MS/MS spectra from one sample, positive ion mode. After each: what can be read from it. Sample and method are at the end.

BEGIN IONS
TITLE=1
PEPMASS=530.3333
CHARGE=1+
95.0856 23 C7H11+
135.1169 18 C10H15+
141.0183 54 C6H5O4+
147.1170 14 C11H15+
149.1326 14 C11H17+
151.1119 38 C10H15O+
159.0291 15 C6H7O5+
257.2264 100 C19H29+
283.2418 98 C21H31+
301.2521 98 C21H33O+
END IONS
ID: Ion C27H48NO9+, likely [M+NH4]+ of C27H44O9; structure open. (p = 0.95). Retention time: 3.8 min.
Candidates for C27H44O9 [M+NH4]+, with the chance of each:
- Pregnanetriol 3a-O-b-glucuronide, CC(O)C1(O)CCC2C3CCC4CC(OC5OC(C(=O)O)C(O)C(O)C5O)CCC4(C)C3CCC21C, p=14%
- CC12CCC(O)CC1CCC1C2CCC2(C)C(C(CO)OC3OC(C(=O)O)C(O)C(O)C3O)CCC12, p=4%
- none of these, p=82%

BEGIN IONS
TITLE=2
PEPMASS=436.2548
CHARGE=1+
69.0703 18 C5H9+
95.0857 19 C7H11+
97.1013 27 C7H13+
109.1013 23 C8H13+
123.1169 20 C9H15+
133.1013 26 C10H13+
165.1641 18 C12H21+
189.1640 89 C14H21+
207.1746 100 C14H23O+
225.1853 43 C14H25O2+
END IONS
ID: Ion C20H38NO9+, likely [M+NH4]+ of C20H34O9; structure open. (p = 0.95). Retention time: 3.9 min.

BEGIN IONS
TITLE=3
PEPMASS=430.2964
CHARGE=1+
76.0396 97 C2H6NO2+
158.0811 41 C7H12NO3+
159.1168 56 C12H15+
161.1326 37 C12H17+
173.1326 30 C13H17+
199.1483 56 C15H19+
213.1637 36 C16H21+
319.2417 52 C24H31+ loss of C2H9NO4
337.2521 89 C24H33O+ loss of C2H7NO3
412.2850 100 C26H38NO3+ loss of H2O
END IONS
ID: Composition C26H40NO4+; not identified further. Class: Steroids and steroid derivatives. (p = 1.00). Retention time: 3.8 min.

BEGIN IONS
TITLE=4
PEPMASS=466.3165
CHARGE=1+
76.0395 43 C2H6NO2+
209.1325 32 C16H17+
227.1432 26 C16H19O+
285.1228 28
291.1201 64
319.2418 51 C24H31+ loss of C2H13NO6
337.2525 77 C24H33O+ loss of C2H11NO5
406.1767 58
412.2848 100 C26H38NO3+ loss of 3 H2O
430.2957 58 C26H40NO4+ loss of 2 H2O
END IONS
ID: glycocholic acid, CC(CCC(=O)NCC(=O)O)C1CCC2C3C(O)CC4CC(O)CCC4(C)C3CC(O)C12C or a close isomer (C26H43NO6, [M+H]+). (p = 0.95). Retention time: 3.8 min.
Candidates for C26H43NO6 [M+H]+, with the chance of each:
- glycocholic acid, CC(CCC(=O)NCC(=O)O)C1CCC2C3C(O)CC4CC(O)CCC4(C)C3CC(O)C12C, p=8%
- CC(CCC(=O)NCC(=O)O)C1CCC2C3(O)CCC4CC(O)CCC4(C)C3CC(O)C12C, p=5%
- none of these, p=87%

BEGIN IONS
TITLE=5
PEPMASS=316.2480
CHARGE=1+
60.0813 9 C3H10N+
71.0859 4 C5H11+
85.0286 100 C4H5O2+
179.0706 4
257.1749 12 C14H25O4+ loss of C3H9N
316.2483 39 precursor
END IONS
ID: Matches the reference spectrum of CAR 10:0: C17H33NO4, ion [M+H]+. Branching and the place of the chain on the backbone are not determined. Retention time: 3.9 min.

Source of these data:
Source: Homo sapiens
Acquired on: Q Exactive
This injection: material: urine; clinical group: healthy; method: C18 positive ESI, Q Exactive; extract: methanol
Dataset: Amerindians UrbanizationGradient
Repository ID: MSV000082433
